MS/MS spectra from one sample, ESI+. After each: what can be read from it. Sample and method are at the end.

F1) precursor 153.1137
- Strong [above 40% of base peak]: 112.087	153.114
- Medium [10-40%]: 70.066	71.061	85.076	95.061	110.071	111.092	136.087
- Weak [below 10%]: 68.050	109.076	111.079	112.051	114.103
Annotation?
Ion formula C7H13N4+; adduct and structure open. (p = 0.98). It comes off at 6.9 min.
Peak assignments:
- 68.050 C4H6N+ (C3H7N3 lost)
- 70.066 C4H8N+ (C3H5N3 lost)
- 71.061 C3H7N2+ (C4H6N2 lost)
- 85.076 C4H9N2+ (C3H4N2 lost)
- 95.061 C5H7N2+ (C2H6N2 lost)
- 109.076 C6H9N2+ (CH4N2 lost)
- 110.071 C5H8N3+ (C2H5N lost)
- 111.092 C6H11N2+ (CH2N2 lost)
- 112.087 C5H10N3+ (C2H3N lost)
- 114.103 C5H12N3+ (C2HN lost)
- 136.087 C7H10N3+ (NH3 lost)
- 153.114 precursor

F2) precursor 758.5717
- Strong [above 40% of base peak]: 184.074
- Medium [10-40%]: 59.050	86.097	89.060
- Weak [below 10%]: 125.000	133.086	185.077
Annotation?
Fragments are those of a phosphatidylcholine. Mass fits PC 34:2, C42H80NO8P, as [M+H]+. It comes off at 6.9 min.
Peak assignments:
- 59.050 C3H7O+
- 86.097 C5H12N+
- 125.000 C2H6O4P+
- 184.074 C5H15NO4P+

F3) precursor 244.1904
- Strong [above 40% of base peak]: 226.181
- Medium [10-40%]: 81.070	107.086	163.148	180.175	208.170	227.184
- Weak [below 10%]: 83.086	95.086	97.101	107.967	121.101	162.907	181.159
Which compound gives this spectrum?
Likely formula C13H25NO3 ([M+H]+, ion C13H26NO3+). Class: Fatty Acyls. (p = 0.95). It comes off at 6.8 min.
Candidates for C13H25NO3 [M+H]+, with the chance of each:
- 13-amino-13-oxotridecanoic acid, NC(=O)CCCCCCCCCCCC(=O)O (in silico), p=21%
- other, p=79%
Peak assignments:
- 81.070 C6H9+
- 83.086 C6H11+
- 95.086 C7H11+
- 97.101 C7H13+
- 107.086 C8H11+
- 121.101 C9H13+
- 163.148 C12H19+ (CH7NO3 lost)
- 180.175 C12H22N+ (CH2O2 + H2O lost)
- 181.159 C12H21O+ (CH5NO2 lost)
- 208.170 C13H22NO+ (2 H2O lost)
- 226.181 C13H24NO2+ (H2O lost)

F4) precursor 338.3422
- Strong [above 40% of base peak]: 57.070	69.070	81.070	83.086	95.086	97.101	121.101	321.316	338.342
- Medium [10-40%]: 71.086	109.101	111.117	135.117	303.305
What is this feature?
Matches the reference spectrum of FA 22:1 amide: C22H43NO, ion [M+H]+. It comes off at 6.9 min.
Peak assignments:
- 57.070 C4H9+
- 69.070 C5H9+
- 71.086 C5H11+
- 81.070 C6H9+
- 83.086 C6H11+
- 95.086 C7H11+
- 97.101 C7H13+
- 109.101 C8H13+
- 111.117 C8H15+
- 121.101 C9H13+
- 135.117 C10H15+
- 303.305 C22H39+ (H2O + NH3 lost)
- 321.316 C22H41O+ (NH3 lost)
- 338.342 precursor

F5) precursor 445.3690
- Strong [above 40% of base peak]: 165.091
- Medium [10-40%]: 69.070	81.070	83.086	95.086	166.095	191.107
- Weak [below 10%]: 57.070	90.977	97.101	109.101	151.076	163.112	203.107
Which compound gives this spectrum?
Ion formula C29H49O3+; adduct and structure open. (p = 1.00). It comes off at 6.8 min.
Peak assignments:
- 57.070 C4H9+
- 69.070 C5H9+
- 81.070 C6H9+
- 83.086 C6H11+
- 95.086 C7H11+
- 97.101 C7H13+
- 109.101 C8H13+
- 151.076 C9H11O2+
- 163.112 C11H15O+
- 165.091 C10H13O2+
- 191.107 C12H15O2+
- 203.107 C13H15O2+

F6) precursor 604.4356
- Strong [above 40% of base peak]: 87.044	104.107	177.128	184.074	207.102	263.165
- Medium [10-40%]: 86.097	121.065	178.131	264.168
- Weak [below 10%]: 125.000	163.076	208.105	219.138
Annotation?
lysophosphatidylcholine; LPC 24:2; C32H62NO7P; [M+H]+. It comes off at 6.4 min.
Peak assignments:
- 86.097 C5H12N+
- 87.044 C4H7O2+
- 104.107 C5H14NO+
- 121.065 C8H9O+
- 125.000 C2H6O4P+
- 163.076 C10H11O2+
- 177.128 C12H17O+
- 184.074 C5H15NO4P+
- 207.102 C12H15O3+
- 219.138 C14H19O2+
- 263.165 C16H23O3+

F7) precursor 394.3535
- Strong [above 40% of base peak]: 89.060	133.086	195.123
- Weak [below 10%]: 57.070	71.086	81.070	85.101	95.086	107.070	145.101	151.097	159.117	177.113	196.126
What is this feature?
Likely formula C21H44O5 ([M+NH4]+, ion C21H48NO5+). Class: Organooxygen compounds. (p = 0.96). It comes off at 6.3 min.
Candidates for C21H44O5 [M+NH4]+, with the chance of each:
- 2-[2-[2-(2-tridecoxyethoxy)ethoxy]ethoxy]ethanol, CCCCCCCCCCCCCOCCOCCOCCOCCO, p=13%
- 2-[2-[2-(2-tridecan-7-yloxyethoxy)ethoxy]ethoxy]ethanol, CCCCCCC(CCCCCC)OCCOCCOCCOCCO, p=6%
- CCCCCCCCCCCC(C)OCCOCCOCCOCCO (in silico), p=4%
- other, p=77%
Peak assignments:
- 57.070 C4H9+
- 71.086 C5H11+
- 81.070 C6H9+
- 85.101 C6H13+
- 95.086 C7H11+
- 107.070 C4H11O3+
- 145.101 C11H13+
- 151.097 C6H15O4+
- 195.123 C8H19O5+

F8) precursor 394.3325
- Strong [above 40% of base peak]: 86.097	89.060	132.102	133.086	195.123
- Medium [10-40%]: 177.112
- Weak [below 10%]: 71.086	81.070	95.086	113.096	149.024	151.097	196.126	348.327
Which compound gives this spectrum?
Likely formula C24H43NO3 ([M+H]+, ion C24H44NO3+). Class: Carboxylic acids and derivatives. (p = 0.97). It comes off at 6.5 min.
Peak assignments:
- 71.086 C5H11+
- 81.070 C6H9+
- 86.097 C5H12N+
- 95.086 C7H11+
- 113.096 C7H13O+
- 132.102 C6H14NO2+
- 348.327 C23H42NO+ (CH2O2 lost)

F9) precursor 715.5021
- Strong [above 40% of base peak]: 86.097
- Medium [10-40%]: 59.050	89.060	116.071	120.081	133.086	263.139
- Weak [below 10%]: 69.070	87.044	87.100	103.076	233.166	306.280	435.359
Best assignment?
Likely formula C40H66N4O7 ([M+H]+, ion C40H67N4O7+). Class: Polypeptides. (p = 0.93). It comes off at 6.4 min.
Peak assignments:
- 59.050 C3H7O+
- 69.070 C5H9+
- 86.097 C5H12N+
- 87.044 C4H7O2+
- 103.076 C5H11O2+
- 116.071 C5H10NO2+
- 120.081 C8H10N+
- 233.166 C14H21N2O+
- 263.139 C14H19N2O3+
- 306.280 C20H36NO+
- 435.359 C26H47N2O3+

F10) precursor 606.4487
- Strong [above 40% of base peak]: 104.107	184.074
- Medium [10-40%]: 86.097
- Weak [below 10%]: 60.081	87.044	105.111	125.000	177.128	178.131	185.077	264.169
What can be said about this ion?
Level 3: LPC 24:1 | C32H64NO7P | [M+H]+. It comes off at 6.9 min.
Peak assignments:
- 60.081 C3H10N+
- 86.097 C5H12N+
- 87.044 C4H7O2+
- 104.107 C5H14NO+
- 125.000 C2H6O4P+
- 177.128 C12H17O+
- 184.074 C5H15NO4P+

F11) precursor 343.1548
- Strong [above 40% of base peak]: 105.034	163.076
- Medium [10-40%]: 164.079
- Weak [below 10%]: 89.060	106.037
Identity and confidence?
Ion formula C20H23O5+; adduct and structure open. Class: Benzene and substituted derivatives. (p = 1.00). It comes off at 6.4 min.
Peak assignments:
- 105.034 C7H5O+
- 163.076 C10H11O2+

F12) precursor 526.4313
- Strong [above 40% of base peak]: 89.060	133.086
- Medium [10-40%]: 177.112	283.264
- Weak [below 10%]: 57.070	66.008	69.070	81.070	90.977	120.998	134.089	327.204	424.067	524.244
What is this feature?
Likely formula C27H56O8 ([M+NH4]+, ion C27H60NO8+). (p = 0.91). It comes off at 6.8 min.
Candidates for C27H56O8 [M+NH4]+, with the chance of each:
- CCCCCCCCCCCCCOCCOCCOCCOCCOCCOCCOCCO, p=30%
- CC(C)CCCCCCCCCCOCCOCCOCCOCCOCCOCCOCCO, p=7%
- CCCCCCCCCCCC(C)OCCOCCOCCOCCOCCOCCOCCO (in silico), p=4%
- other, p=59%
Peak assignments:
- 57.070 C4H9+
- 69.070 C5H9+
- 81.070 C6H9+
- 283.264 C18H35O2+

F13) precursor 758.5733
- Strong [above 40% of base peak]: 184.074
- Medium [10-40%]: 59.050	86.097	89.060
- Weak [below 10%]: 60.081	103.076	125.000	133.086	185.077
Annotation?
[M+H]+ of PC 34:2, C42H80NO8P (rule-based lipid annotation). It comes off at 6.3 min.
Peak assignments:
- 59.050 C3H7O+
- 86.097 C5H12N+
- 125.000 C2H6O4P+
- 184.074 C5H15NO4P+

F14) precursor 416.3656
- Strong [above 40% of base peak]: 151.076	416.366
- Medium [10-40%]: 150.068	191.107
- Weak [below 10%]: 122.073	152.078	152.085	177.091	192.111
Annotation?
No annotation. It comes off at 6.7 min.

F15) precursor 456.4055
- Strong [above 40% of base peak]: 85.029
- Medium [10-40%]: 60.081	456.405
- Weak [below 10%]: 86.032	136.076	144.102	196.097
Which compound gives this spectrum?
Fragments are those of a acylcarnitine. Mass fits CAR 20:0, C27H53NO4, as [M+H]+. It comes off at 6.3 min.
Peak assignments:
- 60.081 C3H10N+
- 85.029 C4H5O2+
- 136.076 C8H10NO+
- 456.405 precursor

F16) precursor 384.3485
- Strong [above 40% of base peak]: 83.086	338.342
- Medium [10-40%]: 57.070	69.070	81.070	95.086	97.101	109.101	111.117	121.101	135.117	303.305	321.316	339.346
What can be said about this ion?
Likely formula C23H45NO3 ([M+H]+, ion C23H46NO3+). (p = 0.98). It comes off at 6.9 min.
Peak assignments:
- 57.070 C4H9+
- 69.070 C5H9+
- 81.070 C6H9+
- 83.086 C6H11+
- 95.086 C7H11+
- 97.101 C7H13+
- 109.101 C8H13+
- 111.117 C8H15+
- 121.101 C9H13+
- 135.117 C10H15+
- 303.305 C22H39+ (CH7NO3 lost)
- 321.316 C22H41O+ (CH5NO2 lost)
- 338.342 C22H44NO+ (CH2O2 lost)

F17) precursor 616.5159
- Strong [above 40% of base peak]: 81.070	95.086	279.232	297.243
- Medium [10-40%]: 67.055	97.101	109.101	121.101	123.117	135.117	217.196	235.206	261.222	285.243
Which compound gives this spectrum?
Ion formula C35H70NO7+; adduct and structure open. (p = 1.00). It comes off at 6.6 min.
Peak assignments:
- 67.055 C5H7+
- 81.070 C6H9+
- 95.086 C7H11+
- 97.101 C7H13+
- 109.101 C8H13+
- 121.101 C9H13+
- 123.117 C9H15+
- 135.117 C10H15+
- 217.196 C16H25+
- 235.206 C16H27O+
- 261.222 C18H29O+
- 279.232 C18H31O2+
- 285.243 C17H33O3+
- 297.243 C18H33O3+

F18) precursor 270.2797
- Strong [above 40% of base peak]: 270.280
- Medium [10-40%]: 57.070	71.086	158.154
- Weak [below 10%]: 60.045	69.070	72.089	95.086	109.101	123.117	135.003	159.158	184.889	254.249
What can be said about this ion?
Likely formula C17H35NO ([M+H]+, ion C17H36NO+). (p = 0.93). It comes off at 6.5 min.
Candidates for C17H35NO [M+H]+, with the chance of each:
- N,N-bis(2-ethylhexyl)formamide, CCCCC(CC)CN(C=O)CC(CC)CCCC, p=28%
- N,N-dioctylformamide, CCCCCCCCN(C=O)CCCCCCCC, p=6%
- N-octylnonanamide, CCCCCCCCNC(=O)CCCCCCCC, p=4%
- other, p=62%
Peak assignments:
- 57.070 C4H9+
- 60.045 C2H6NO+
- 69.070 C5H9+
- 71.086 C5H11+
- 95.086 C7H11+
- 109.101 C8H13+
- 123.117 C9H15+
- 158.154 C9H20NO+
- 254.249 C16H32NO+ (CH4 lost)
- 270.280 precursor

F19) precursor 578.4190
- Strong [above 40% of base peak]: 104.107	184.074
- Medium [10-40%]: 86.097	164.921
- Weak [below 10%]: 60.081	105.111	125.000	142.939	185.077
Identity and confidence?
[M+H]+ of LPC 22:1, C30H60NO7P (rule-based lipid annotation). It comes off at 6.2 min.
Peak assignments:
- 60.081 C3H10N+
- 86.097 C5H12N+
- 104.107 C5H14NO+
- 125.000 C2H6O4P+
- 184.074 C5H15NO4P+

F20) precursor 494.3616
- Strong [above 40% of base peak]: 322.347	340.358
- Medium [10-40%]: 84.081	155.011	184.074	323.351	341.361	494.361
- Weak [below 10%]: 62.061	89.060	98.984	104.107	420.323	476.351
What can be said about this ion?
C25H52NO6P, [M+H]+: LPE O-20:1 or an isomer (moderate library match). Double-bond position and branching are not determined. (ether lysophosphatidylethanolamine). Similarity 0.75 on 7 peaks. It comes off at 6.3 min.
Peak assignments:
- 155.011 C3H8O5P+
- 322.347 C22H44N+
- 340.358 C22H46NO+
- 476.351 C25H51NO5P+ (H2O lost)
- 494.361 precursor

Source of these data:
Species: Mus musculus
MS platform: Q Exactive
Method: C18 positive mode DDA Q Exactive
Material: feces
Title: Maternal Infant Mouse Antibiotics
